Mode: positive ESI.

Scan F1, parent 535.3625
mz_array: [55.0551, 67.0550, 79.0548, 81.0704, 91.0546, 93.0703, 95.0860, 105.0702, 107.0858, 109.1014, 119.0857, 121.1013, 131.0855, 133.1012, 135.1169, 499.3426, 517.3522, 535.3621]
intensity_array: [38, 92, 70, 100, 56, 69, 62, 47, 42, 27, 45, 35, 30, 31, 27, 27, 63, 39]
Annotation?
The ion is C31H51O7+. CE 27.5.
Assigned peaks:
535.3621 = C31H51O7+ precursor
517.3522 = C31H49O6+ loss of H2O
499.3426 = C31H47O5+ loss of 2 H2O
135.1169 = C10H15+
133.1012 = C10H13+
131.0855 = C10H11+
121.1013 = C9H13+
119.0857 = C9H11+
109.1014 = C8H13+
107.0858 = C8H11+
105.0702 = C8H9+
95.0860 = C7H11+
93.0703 = C7H9+
91.0546 = C7H7+
81.0704 = C6H9+
79.0548 = C6H7+
67.0550 = C5H7+
55.0551 = C4H7+

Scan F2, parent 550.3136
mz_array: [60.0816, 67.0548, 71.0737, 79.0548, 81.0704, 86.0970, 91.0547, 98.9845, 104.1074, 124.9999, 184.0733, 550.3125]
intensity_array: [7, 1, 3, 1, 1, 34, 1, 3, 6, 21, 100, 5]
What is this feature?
The ion is C26H49NO9P+. CE 27.5.
Assigned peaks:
550.3125 = C26H49NO9P+ precursor
184.0733 = C5H15NO4P+
124.9999 = C2H6O4P+
104.1074 = C5H14NO+
86.0970 = C5H12N+
60.0816 = C3H10N+

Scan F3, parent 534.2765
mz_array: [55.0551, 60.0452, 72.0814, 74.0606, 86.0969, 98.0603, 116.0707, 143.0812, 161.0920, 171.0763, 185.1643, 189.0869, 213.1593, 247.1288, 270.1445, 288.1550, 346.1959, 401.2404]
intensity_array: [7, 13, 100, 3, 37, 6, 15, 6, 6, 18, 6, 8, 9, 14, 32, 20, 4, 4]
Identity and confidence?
Ion C22H40N5O10+, likely [M+H]+ of C22H39N5O10; structure open. CE 27.5.
Assigned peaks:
401.2404 = C18H33N4O6+ loss of C4H7NO4
288.1550 = C12H22N3O5+
270.1445 = C12H20N3O4+
247.1288 = C10H19N2O5+
213.1593 = C11H21N2O2+
189.0869 = C7H13N2O4+
185.1643 = C10H21N2O+
171.0763 = C7H11N2O3+
161.0920 = C6H13N2O3+
143.0812 = C6H11N2O2+
116.0707 = C5H10NO2+
98.0603 = C5H8NO+
86.0969 = C5H12N+
72.0814 = C4H10N+
60.0452 = C2H6NO+
55.0551 = C4H7+
Structure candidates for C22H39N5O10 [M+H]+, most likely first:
CC(C)CC(NC(=O)C(NC(=O)C(NC(=O)C(N)CO)C(C)O)C(C)C)C(=O)NC(CC(=O)O)C(=O)O (in silico) (11%)
other (89%)

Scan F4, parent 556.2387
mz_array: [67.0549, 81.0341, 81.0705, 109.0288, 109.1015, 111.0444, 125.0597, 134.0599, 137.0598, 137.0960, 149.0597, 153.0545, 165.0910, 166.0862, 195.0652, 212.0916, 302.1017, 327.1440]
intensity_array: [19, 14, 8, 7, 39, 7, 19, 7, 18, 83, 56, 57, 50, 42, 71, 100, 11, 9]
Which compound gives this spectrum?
Tentative composition C26H38NO12+. CE 27.5.
Assigned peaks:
327.1440 = C16H23O7+
212.0916 = C10H14NO4+
195.0652 = C10H11O4+
166.0862 = C9H12NO2+
165.0910 = C10H13O2+
153.0545 = C8H9O3+
149.0597 = C9H9O2+
137.0960 = C9H13O+
137.0598 = C8H9O2+
134.0599 = C8H8NO+
125.0597 = C7H9O2+
111.0444 = C6H7O2+
109.1015 = C8H13+
109.0288 = C6H5O2+
81.0705 = C6H9+
81.0341 = C5H5O+
67.0549 = C5H7+

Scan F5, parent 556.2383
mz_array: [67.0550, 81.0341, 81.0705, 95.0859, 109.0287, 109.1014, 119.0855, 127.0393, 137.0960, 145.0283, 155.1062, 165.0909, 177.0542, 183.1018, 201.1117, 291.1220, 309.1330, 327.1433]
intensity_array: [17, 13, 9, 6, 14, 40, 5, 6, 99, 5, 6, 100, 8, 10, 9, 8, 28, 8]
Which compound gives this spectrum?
Ion C26H38NO12+, likely [M+NH4]+ of C26H34O12; structure open. CE 27.5.
Assigned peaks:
327.1433 = C16H23O7+
309.1330 = C16H21O6+
201.1117 = C10H17O4+
183.1018 = C10H15O3+
177.0542 = C10H9O3+
165.0909 = C10H13O2+
155.1062 = C9H15O2+
145.0283 = C9H5O2+
137.0960 = C9H13O+
127.0393 = C6H7O3+
119.0855 = C9H11+
109.1014 = C8H13+
109.0287 = C6H5O2+
95.0859 = C7H11+
81.0705 = C6H9+
81.0341 = C5H5O+
67.0550 = C5H7+

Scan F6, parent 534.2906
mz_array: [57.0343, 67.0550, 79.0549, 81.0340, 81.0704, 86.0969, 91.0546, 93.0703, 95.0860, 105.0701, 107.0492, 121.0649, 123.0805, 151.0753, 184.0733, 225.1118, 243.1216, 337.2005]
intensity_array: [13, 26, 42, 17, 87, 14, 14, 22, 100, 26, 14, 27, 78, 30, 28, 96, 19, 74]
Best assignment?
Ion C25H44NO11+, likely [M+NH4]+ of C25H40O11; structure open. CE 27.5.
Assigned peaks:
337.2005 = C19H29O5+ loss of C6H15NO6
225.1118 = C12H17O4+
184.0733 = C9H12O4+•
151.0753 = C9H11O2+
123.0805 = C8H11O+
121.0649 = C8H9O+
107.0492 = C7H7O+
105.0701 = C8H9+
95.0860 = C7H11+
93.0703 = C7H9+
91.0546 = C7H7+
81.0704 = C6H9+
81.0340 = C5H5O+
79.0549 = C6H7+
67.0550 = C5H7+
57.0343 = C3H5O+

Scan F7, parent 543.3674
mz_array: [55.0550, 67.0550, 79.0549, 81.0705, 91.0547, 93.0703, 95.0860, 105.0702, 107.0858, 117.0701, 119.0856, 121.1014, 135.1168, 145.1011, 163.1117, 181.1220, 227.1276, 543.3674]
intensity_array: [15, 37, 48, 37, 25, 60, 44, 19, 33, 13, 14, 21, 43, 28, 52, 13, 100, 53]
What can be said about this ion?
The ion is C33H51O6+. CE 27.5.
Assigned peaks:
543.3674 = C33H51O6+ precursor
227.1276 = C12H19O4+
181.1220 = C11H17O2+
163.1117 = C11H15O+
145.1011 = C11H13+
135.1168 = C10H15+
121.1014 = C9H13+
119.0856 = C9H11+
117.0701 = C9H9+
107.0858 = C8H11+
105.0702 = C8H9+
95.0860 = C7H11+
93.0703 = C7H9+
91.0547 = C7H7+
81.0705 = C6H9+
79.0549 = C6H7+
67.0550 = C5H7+
55.0550 = C4H7+

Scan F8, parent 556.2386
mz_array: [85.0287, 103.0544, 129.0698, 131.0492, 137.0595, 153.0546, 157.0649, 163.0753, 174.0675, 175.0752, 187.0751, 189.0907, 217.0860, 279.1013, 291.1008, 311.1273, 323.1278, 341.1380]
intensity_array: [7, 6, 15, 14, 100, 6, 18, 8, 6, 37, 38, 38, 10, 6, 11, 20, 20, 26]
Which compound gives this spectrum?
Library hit: c1(OC2OC(CO)C(O)C(O)C2O)ccc(C2OCC(C(O)c3ccc(O)c(OC)c3)C2CO)cc1OC; C26H34O12; [M+NH4]+. Isomers are not excluded. CE 27.5.
Assigned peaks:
279.1013 = C18H15O3+
217.0860 = C13H13O3+
189.0907 = C12H13O2+
187.0751 = C12H11O2+
175.0752 = C11H11O2+
163.0753 = C10H11O2+
157.0649 = C11H9O+
153.0546 = C8H9O3+
137.0595 = C8H9O2+
131.0492 = C9H7O+
129.0698 = C10H9+
103.0544 = C8H7+

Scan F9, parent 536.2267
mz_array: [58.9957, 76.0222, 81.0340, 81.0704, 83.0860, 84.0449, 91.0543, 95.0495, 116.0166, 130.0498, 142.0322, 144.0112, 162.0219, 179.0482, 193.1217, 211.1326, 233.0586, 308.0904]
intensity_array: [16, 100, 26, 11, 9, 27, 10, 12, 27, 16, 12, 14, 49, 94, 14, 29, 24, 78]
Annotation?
Ion C22H38N3O10S+, likely [M+H]+ of C22H37N3O10S; structure open. CE 27.5.
Assigned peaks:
211.1326 = C12H19O3+
193.1217 = C12H17O2+
179.0482 = C5H11N2O3S+
162.0219 = C5H8NO3S+
144.0112 = C5H6NO2S+
142.0322 = C6H8NOS+
130.0498 = C5H8NO3+
116.0166 = C4H6NOS+
95.0495 = C6H7O+
91.0543 = C7H7+
84.0449 = C4H6NO+
83.0860 = C6H11+
81.0704 = C6H9+
81.0340 = C5H5O+
76.0222 = C2H6NS+
58.9957 = C2H3S+

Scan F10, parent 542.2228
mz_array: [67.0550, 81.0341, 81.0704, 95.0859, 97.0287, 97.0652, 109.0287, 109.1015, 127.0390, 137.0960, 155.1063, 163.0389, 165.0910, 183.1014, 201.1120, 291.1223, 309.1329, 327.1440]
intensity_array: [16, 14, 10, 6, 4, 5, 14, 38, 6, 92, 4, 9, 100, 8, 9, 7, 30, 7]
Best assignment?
Ion C25H36NO12+, likely [M+NH4]+ of C25H32O12; structure open. CE 27.5.
Assigned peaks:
327.1440 = C16H23O7+
309.1329 = C16H21O6+
291.1223 = C16H19O5+
201.1120 = C10H17O4+
183.1014 = C10H15O3+
165.0910 = C10H13O2+
163.0389 = C9H7O3+
155.1063 = C9H15O2+
137.0960 = C9H13O+
127.0390 = C6H7O3+
109.1015 = C8H13+
109.0287 = C6H5O2+
97.0652 = C6H9O+
95.0859 = C7H11+
81.0704 = C6H9+
81.0341 = C5H5O+
67.0550 = C5H7+

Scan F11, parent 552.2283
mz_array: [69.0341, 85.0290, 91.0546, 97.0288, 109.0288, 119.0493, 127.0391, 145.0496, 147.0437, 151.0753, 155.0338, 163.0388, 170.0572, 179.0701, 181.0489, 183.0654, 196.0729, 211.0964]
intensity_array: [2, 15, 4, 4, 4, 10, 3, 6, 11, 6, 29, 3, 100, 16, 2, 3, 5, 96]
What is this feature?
Ion C23H38NO14+, likely [M+NH4]+ of C23H34O14; structure open. CE 27.5.
Assigned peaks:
211.0964 = C11H15O4+
179.0701 = C10H11O3+
170.0572 = C8H10O4+•
155.0338 = C7H7O4+
151.0753 = C9H11O2+
147.0437 = C9H7O2+
145.0496 = C6H9O4+
119.0493 = C8H7O+
109.0288 = C6H5O2+
91.0546 = C7H7+
85.0290 = C4H5O2+

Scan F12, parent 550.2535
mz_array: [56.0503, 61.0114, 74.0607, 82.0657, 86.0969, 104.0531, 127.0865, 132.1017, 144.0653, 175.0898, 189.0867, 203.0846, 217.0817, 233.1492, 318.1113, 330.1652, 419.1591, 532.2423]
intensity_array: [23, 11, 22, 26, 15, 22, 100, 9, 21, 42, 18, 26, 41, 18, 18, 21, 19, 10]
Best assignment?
Ion C22H40N5O9S+, likely [M+H]+ of C22H39N5O9S; structure open. CE 27.5.
Assigned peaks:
419.1591 = C16H27N4O7S+ loss of C6H13NO2
318.1113 = C12H20N3O5S+
233.1492 = C10H21N2O4+
217.0817 = C8H13N2O5+
203.0846 = C8H15N2O2S+
189.0867 = C7H13N2O4+
175.0898 = C7H15N2OS+
144.0653 = C6H10NO3+
132.1017 = C6H14NO2+
127.0865 = C6H11N2O+
104.0531 = C4H10NS+
86.0969 = C5H12N+
82.0657 = C5H8N+
74.0607 = C3H8NO+
61.0114 = C2H5S+
56.0503 = C3H6N+

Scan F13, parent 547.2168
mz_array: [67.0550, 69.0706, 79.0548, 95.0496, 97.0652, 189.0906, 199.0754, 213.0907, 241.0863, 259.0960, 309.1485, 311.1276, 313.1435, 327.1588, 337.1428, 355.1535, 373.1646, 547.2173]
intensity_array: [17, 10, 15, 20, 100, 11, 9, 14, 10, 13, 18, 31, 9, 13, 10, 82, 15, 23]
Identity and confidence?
The ion is C28H35O11+. CE 27.5.
Assigned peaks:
547.2173 = C28H35O11+ precursor
373.1646 = C21H25O6+ loss of C7H10O5
355.1535 = C21H23O5+ loss of C7H12O6
327.1588 = C20H23O4+
313.1435 = C19H21O4+
311.1276 = C19H19O4+
309.1485 = C20H21O3+
259.0960 = C15H15O4+
241.0863 = C15H13O3+
213.0907 = C14H13O2+
199.0754 = C13H11O2+
189.0906 = C12H13O2+
97.0652 = C6H9O+
95.0496 = C6H7O+
79.0548 = C6H7+
69.0706 = C5H9+
67.0550 = C5H7+

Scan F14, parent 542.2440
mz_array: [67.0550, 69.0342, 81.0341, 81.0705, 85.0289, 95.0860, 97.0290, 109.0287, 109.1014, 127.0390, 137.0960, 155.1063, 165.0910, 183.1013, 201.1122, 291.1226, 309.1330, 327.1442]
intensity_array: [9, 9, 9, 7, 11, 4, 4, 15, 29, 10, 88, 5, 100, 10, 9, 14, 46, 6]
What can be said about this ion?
Ion C22H40NO14+, likely [M+NH4]+ of C22H36O14; structure open. CE 27.5.
Assigned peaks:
291.1226 = C16H19O5+
201.1122 = C10H17O4+
183.1013 = C10H15O3+
165.0910 = C10H13O2+
155.1063 = C9H15O2+
137.0960 = C9H13O+
127.0390 = C6H7O3+
109.1014 = C8H13+
109.0287 = C6H5O2+
85.0289 = C4H5O2+
81.0705 = C6H9+
81.0341 = C5H5O+
69.0342 = C4H5O+
67.0550 = C5H7+

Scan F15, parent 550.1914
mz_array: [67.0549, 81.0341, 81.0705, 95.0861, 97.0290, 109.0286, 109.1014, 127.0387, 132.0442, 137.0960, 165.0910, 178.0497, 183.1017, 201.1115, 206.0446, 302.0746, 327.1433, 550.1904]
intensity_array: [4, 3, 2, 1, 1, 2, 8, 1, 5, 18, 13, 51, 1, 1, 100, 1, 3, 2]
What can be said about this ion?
The ion is C26H32NO12+. CE 27.5.
Assigned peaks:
550.1904 = C26H32NO12+ precursor
206.0446 = C10H8NO4+
178.0497 = C9H8NO3+
165.0910 = C10H13O2+
137.0960 = C9H13O+
132.0442 = C8H6NO+
109.1014 = C8H13+

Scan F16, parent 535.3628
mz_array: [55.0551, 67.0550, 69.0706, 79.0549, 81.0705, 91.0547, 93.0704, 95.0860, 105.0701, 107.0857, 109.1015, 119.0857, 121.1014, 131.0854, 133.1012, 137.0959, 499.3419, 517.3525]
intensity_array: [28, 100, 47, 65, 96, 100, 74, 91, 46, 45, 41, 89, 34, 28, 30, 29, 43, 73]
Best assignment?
The ion is C31H51O7+. CE 27.5.
Assigned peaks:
517.3525 = C31H49O6+ loss of H2O
499.3419 = C31H47O5+ loss of 2 H2O
137.0959 = C9H13O+
133.1012 = C10H13+
131.0854 = C10H11+
121.1014 = C9H13+
119.0857 = C9H11+
109.1015 = C8H13+
107.0857 = C8H11+
105.0701 = C8H9+
95.0860 = C7H11+
93.0704 = C7H9+
91.0547 = C7H7+
81.0705 = C6H9+
79.0549 = C6H7+
69.0706 = C5H9+
67.0550 = C5H7+
55.0551 = C4H7+

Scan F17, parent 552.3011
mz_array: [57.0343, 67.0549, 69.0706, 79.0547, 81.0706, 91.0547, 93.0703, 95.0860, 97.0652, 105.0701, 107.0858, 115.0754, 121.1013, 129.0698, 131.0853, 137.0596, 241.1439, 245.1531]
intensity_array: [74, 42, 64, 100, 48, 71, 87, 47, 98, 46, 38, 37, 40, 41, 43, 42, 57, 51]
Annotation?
Ion C25H46NO12+, likely [M+NH4]+ of C25H42O12; structure open. CE 27.5.
Assigned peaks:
245.1531 = C16H21O2+
241.1439 = C13H21O4+
137.0596 = C8H9O2+
131.0853 = C10H11+
129.0698 = C10H9+
121.1013 = C9H13+
115.0754 = C6H11O2+
107.0858 = C8H11+
105.0701 = C8H9+
97.0652 = C6H9O+
95.0860 = C7H11+
93.0703 = C7H9+
91.0547 = C7H7+
81.0706 = C6H9+
79.0547 = C6H7+
69.0706 = C5H9+
67.0549 = C5H7+
57.0343 = C3H5O+

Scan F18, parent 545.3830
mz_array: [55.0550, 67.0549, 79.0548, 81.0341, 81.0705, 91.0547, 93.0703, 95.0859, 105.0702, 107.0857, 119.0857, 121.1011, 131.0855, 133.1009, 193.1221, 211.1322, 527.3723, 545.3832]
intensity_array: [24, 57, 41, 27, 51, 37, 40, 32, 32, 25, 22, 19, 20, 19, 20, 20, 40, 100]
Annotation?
The ion is C33H53O6+. CE 27.5.
Assigned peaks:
545.3832 = C33H53O6+ precursor
527.3723 = C33H51O5+ loss of H2O
193.1221 = C12H17O2+
133.1009 = C10H13+
131.0855 = C10H11+
121.1011 = C9H13+
119.0857 = C9H11+
107.0857 = C8H11+
105.0702 = C8H9+
95.0859 = C7H11+
93.0703 = C7H9+
91.0547 = C7H7+
81.0705 = C6H9+
81.0341 = C5H5O+
79.0548 = C6H7+
67.0549 = C5H7+
55.0550 = C4H7+

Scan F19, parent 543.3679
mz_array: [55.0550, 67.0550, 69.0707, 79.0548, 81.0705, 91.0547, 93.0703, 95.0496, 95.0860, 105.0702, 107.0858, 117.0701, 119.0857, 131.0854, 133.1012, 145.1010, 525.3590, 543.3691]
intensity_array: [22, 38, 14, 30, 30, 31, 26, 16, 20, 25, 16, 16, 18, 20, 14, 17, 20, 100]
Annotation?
The ion is C33H51O6+. CE 27.5.
Assigned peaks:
543.3691 = C33H51O6+ precursor
525.3590 = C33H49O5+ loss of H2O
145.1010 = C11H13+
133.1012 = C10H13+
131.0854 = C10H11+
119.0857 = C9H11+
117.0701 = C9H9+
107.0858 = C8H11+
105.0702 = C8H9+
95.0860 = C7H11+
95.0496 = C6H7O+
93.0703 = C7H9+
91.0547 = C7H7+
81.0705 = C6H9+
79.0548 = C6H7+
69.0707 = C5H9+
67.0550 = C5H7+
55.0550 = C4H7+

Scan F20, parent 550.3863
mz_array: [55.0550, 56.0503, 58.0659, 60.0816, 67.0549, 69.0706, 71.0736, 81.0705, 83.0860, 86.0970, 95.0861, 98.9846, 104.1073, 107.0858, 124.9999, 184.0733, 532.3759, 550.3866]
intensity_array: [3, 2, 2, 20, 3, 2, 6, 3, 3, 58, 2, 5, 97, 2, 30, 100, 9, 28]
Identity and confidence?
LPC 20:1, C28H56NO7P, [M+H]+; lysophosphatidylcholine by its class-specific fragments. The chain is known only by its carbons and double bonds. CE 27.5.
Assigned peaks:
550.3866 = C28H57NO7P+ precursor
532.3759 = C28H55NO6P+ loss of H2O
184.0733 = C5H15NO4P+
124.9999 = C2H6O4P+
104.1073 = C5H14NO+
98.9846 = H4O4P+
86.0970 = C5H12N+
60.0816 = C3H10N+

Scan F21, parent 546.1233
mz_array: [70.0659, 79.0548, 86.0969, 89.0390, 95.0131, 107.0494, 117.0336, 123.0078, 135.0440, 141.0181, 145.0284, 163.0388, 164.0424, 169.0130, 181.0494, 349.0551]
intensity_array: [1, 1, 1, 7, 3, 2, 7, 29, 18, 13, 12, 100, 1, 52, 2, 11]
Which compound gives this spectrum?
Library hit: 3,4-bis[[(E)-3-(3,4-dihydroxyphenyl)prop-2-enoyl]oxy]-3,4-dihydro-2H-pyran-2,6-dicarboxylic acid; C25H20O13; [M+NH4]+; O=C(C=Cc1ccc(O)c(O)c1)OC1C=C(C(=O)O)OC(C(=O)O)C1OC(=O)C=Cc1ccc(O)c(O)c1. Regioisomers cannot be ruled out by MS2. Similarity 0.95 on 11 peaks. CE 27.5.
Assigned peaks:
349.0551 = C16H13O9+ loss of C9H11NO4
181.0494 = C9H9O4+ (piece *OC(=O)C=Cc1ccc(O)c(O)c1)
169.0130 = C7H5O5+
163.0388 = C9H7O3+ caffeoyl acylium
145.0284 = C9H5O2+
141.0181 = C6H5O4+
135.0440 = C8H7O2+ (piece *C=Cc1ccc(O)c(O)c1)
117.0336 = C8H5O+
107.0494 = C7H7O+
89.0390 = C7H5+

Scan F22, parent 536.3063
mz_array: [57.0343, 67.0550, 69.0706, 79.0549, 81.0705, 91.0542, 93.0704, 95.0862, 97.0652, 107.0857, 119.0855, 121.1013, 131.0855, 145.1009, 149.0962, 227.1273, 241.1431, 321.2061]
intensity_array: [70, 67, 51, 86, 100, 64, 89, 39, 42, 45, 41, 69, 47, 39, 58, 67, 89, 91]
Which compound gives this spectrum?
Ion C25H46NO11+, likely [M+NH4]+ of C25H42O11; structure open. CE 27.5.
Assigned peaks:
241.1431 = C13H21O4+
227.1273 = C12H19O4+
149.0962 = C10H13O+
145.1009 = C11H13+
131.0855 = C10H11+
121.1013 = C9H13+
119.0855 = C9H11+
107.0857 = C8H11+
97.0652 = C6H9O+
95.0862 = C7H11+
93.0704 = C7H9+
91.0542 = C7H7+
81.0705 = C6H9+
79.0549 = C6H7+
69.0706 = C5H9+
67.0550 = C5H7+
57.0343 = C3H5O+

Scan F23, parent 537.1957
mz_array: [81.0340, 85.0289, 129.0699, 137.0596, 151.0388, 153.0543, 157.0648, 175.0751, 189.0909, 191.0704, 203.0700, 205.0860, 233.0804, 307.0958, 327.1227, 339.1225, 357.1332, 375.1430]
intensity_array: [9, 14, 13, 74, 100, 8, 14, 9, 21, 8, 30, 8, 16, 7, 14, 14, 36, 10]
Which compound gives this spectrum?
Ion C26H33O12+, likely [M+H]+ of C26H32O12; structure open. CE 27.5.
Assigned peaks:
357.1332 = C20H21O6+ loss of C6H12O6
339.1225 = C20H19O5+ loss of C6H14O7
327.1227 = C19H19O5+
233.0804 = C13H13O4+
205.0860 = C12H13O3+
203.0700 = C12H11O3+
191.0704 = C11H11O3+
189.0909 = C12H13O2+
175.0751 = C11H11O2+
157.0648 = C11H9O+
153.0543 = C8H9O3+
151.0388 = C8H7O3+
137.0596 = C8H9O2+
129.0699 = C10H9+
85.0289 = C4H5O2+
81.0340 = C5H5O+
Structure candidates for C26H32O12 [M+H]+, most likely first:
1-Hydroxypinoresinol 1-O-glucoside, COc1cc(C2OCC3(OC4OC(CO)C(O)C(O)C4O)C(c4ccc(O)c(OC)c4)OCC23)ccc1O (22%)
COc1cc(C2OCC(C(=O)c3ccc(OC4OC(CO)C(O)C(O)C4O)c(OC)c3)C2CO)ccc1O (7%)
other (71%)

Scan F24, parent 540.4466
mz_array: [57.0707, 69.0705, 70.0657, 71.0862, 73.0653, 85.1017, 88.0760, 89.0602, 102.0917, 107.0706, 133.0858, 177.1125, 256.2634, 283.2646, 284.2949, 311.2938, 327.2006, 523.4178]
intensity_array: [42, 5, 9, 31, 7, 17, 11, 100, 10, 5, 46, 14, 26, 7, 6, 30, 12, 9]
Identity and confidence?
The ion is C28H62NO8+. CE 27.5.
Assigned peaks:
284.2949 = C18H38NO+
256.2634 = C16H34NO+
107.0706 = C4H11O3+
85.1017 = C6H13+
73.0653 = C4H9O+
71.0862 = C5H11+
69.0705 = C5H9+
57.0707 = C4H9+

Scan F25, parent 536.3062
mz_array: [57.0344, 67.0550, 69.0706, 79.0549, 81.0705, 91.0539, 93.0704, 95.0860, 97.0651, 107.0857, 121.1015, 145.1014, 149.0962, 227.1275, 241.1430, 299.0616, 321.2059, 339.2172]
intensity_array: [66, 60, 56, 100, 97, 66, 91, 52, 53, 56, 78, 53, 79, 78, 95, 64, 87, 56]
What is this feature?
Ion C25H46NO11+, likely [M+NH4]+ of C25H42O11; structure open. CE 27.5.
Assigned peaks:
339.2172 = C19H31O5+ loss of C6H15NO6
299.0616 = C9H15O11+
241.1430 = C13H21O4+
227.1275 = C12H19O4+
149.0962 = C10H13O+
145.1014 = C11H13+
121.1015 = C9H13+
107.0857 = C8H11+
97.0651 = C6H9O+
95.0860 = C7H11+
93.0704 = C7H9+
91.0539 = C7H7+
81.0705 = C6H9+
79.0549 = C6H7+
69.0706 = C5H9+
67.0550 = C5H7+
57.0344 = C3H5O+

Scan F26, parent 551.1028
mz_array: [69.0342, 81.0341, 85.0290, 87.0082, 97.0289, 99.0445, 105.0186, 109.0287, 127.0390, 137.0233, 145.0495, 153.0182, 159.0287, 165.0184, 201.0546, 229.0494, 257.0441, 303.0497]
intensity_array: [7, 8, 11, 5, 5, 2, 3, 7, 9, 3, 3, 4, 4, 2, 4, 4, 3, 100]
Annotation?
Neutral formula C24H22O15 ([M+H]+); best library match Quercetin 3-O-malonylglucoside, SMILES O=C(O)CC(=O)OCC1OC(Oc2c(-c3ccc(O)c(O)c3)oc3cc(O)cc(O)c3c2=O)C(O)C(O)C1O. Isomers are not excluded. CE 27.5.
Assigned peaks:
303.0497 = C15H11O7+
257.0441 = C14H9O5+
229.0494 = C13H9O4+
201.0546 = C12H9O3+
165.0184 = C8H5O4+
159.0287 = C6H7O5+
153.0182 = C7H5O4+
145.0495 = C6H9O4+
137.0233 = C7H5O3+
127.0390 = C6H7O3+
109.0287 = C6H5O2+
105.0186 = C3H5O4+
99.0445 = C5H7O2+
97.0289 = C5H5O2+
87.0082 = C3H3O3+
85.0290 = C4H5O2+
81.0341 = C5H5O+
69.0342 = C4H5O+

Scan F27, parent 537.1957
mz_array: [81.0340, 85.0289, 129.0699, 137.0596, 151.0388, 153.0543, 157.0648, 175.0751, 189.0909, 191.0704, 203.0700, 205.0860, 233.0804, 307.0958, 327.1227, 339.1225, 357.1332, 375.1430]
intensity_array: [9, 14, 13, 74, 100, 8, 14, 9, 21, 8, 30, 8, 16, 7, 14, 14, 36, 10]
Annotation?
Ion C26H33O12+, likely [M+H]+ of C26H32O12; structure open. CE 27.5.
Assigned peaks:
357.1332 = C20H21O6+ loss of C6H12O6
339.1225 = C20H19O5+ loss of C6H14O7
327.1227 = C19H19O5+
233.0804 = C13H13O4+
205.0860 = C12H13O3+
203.0700 = C12H11O3+
191.0704 = C11H11O3+
189.0909 = C12H13O2+
175.0751 = C11H11O2+
157.0648 = C11H9O+
153.0543 = C8H9O3+
151.0388 = C8H7O3+
137.0596 = C8H9O2+
129.0699 = C10H9+
85.0289 = C4H5O2+
81.0340 = C5H5O+
Structure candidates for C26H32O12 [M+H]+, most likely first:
1-Hydroxypinoresinol 1-O-glucoside, COc1cc(C2OCC3(OC4OC(CO)C(O)C(O)C4O)C(c4ccc(O)c(OC)c4)OCC23)ccc1O (22%)
COc1cc(C2OCC(C(=O)c3ccc(OC4OC(CO)C(O)C(O)C4O)c(OC)c3)C2CO)ccc1O (7%)
other (71%)

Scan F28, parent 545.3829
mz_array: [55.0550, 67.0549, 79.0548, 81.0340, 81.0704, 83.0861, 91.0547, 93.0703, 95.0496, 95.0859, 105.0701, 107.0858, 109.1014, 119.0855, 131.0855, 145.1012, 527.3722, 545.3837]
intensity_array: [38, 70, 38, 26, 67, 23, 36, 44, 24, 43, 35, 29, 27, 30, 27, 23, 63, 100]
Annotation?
The ion is C33H53O6+. CE 27.5.
Assigned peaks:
545.3837 = C33H53O6+ precursor
527.3722 = C33H51O5+ loss of H2O
145.1012 = C11H13+
131.0855 = C10H11+
119.0855 = C9H11+
109.1014 = C8H13+
107.0858 = C8H11+
105.0701 = C8H9+
95.0859 = C7H11+
95.0496 = C6H7O+
93.0703 = C7H9+
91.0547 = C7H7+
83.0861 = C6H11+
81.0704 = C6H9+
81.0340 = C5H5O+
79.0548 = C6H7+
67.0549 = C5H7+
55.0550 = C4H7+

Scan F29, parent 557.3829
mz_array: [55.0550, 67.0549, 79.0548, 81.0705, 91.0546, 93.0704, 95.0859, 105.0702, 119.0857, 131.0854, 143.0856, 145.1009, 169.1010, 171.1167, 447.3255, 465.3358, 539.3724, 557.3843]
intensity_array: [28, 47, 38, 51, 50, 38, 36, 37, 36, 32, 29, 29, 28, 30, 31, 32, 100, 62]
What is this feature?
The ion is C34H53O6+. CE 27.5.
Assigned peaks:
557.3843 = C34H53O6+ precursor
539.3724 = C34H51O5+ loss of H2O
465.3358 = C31H45O3+ loss of C3H8O3
447.3255 = C31H43O2+ loss of C3H10O4
171.1167 = C13H15+
169.1010 = C13H13+
145.1009 = C11H13+
143.0856 = C11H11+
131.0854 = C10H11+
119.0857 = C9H11+
105.0702 = C8H9+
95.0859 = C7H11+
93.0704 = C7H9+
91.0546 = C7H7+
81.0705 = C6H9+
79.0548 = C6H7+
67.0549 = C5H7+
55.0550 = C4H7+

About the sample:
Study organism: Oenanthe javanica
Instrument: Q Exactive
Project: Reference metabolome of Oenanthe javanica, several tissues, redundant spectra removed
